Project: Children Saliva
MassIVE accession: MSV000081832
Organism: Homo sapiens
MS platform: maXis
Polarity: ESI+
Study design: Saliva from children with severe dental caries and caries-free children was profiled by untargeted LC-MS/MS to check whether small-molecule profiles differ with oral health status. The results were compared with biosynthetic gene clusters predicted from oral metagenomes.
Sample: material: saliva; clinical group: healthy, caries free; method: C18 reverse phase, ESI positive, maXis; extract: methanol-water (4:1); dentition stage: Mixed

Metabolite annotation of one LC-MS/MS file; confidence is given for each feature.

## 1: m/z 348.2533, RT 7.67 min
strong (>30%): 180.065 [C9H10NO3+] 348.252 [C21H34NO3+ precursor]
weak (<5%): 95.086 181.069 229.204 305.236 306.249 346.344
Assignment: The ion is C21H34NO3+.

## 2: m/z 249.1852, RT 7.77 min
strong (>30%): 161.097 [C11H13O+] 176.120 [C12H16O+•] 249.186 [C16H25O2+ precursor]
medium (5-30%): 118.078 [C9H10+•] 160.123 162.100
weak (<5%): 150.067 151.070 161.157 175.110 190.002 191.998 193.122 [C12H17O2+]
Assignment: The ion is C16H25O2+.

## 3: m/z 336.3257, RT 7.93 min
strong (>30%): 319.300 [C22H39O+] 336.328 [C22H42NO+ precursor]
medium (5-30%): 95.086 [C7H11+] 111.115 133.095 150.135 151.127 156.140 175.152 179.180 [C13H23+] 198.187 222.235 226.214 235.215 268.261 301.290 [C22H37+] 320.309 320.333 321.315
weak (<5%): 123.119 125.132 [C9H17+] 128.108 165.131 168.142 221.226 [C16H29+] 254.252 281.271 291.237
Assignment: The ion is C22H42NO+.

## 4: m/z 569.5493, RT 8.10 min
strong (>30%): 267.269 [C18H35O+] 285.277 [C18H37O2+]
medium (5-30%): 97.101 [C7H13+] 109.102 [C8H13+] 123.117 [C9H15+] 195.095 268.279 277.176 286.279 326.303 327.155 361.102 417.164 498.433 567.371
weak (<5%): 99.115 137.130 257.215 267.209 269.274 279.196 327.310 329.176 366.751 457.285 499.431 566.315 566.421
Assignment: The ion is C36H73O4+.
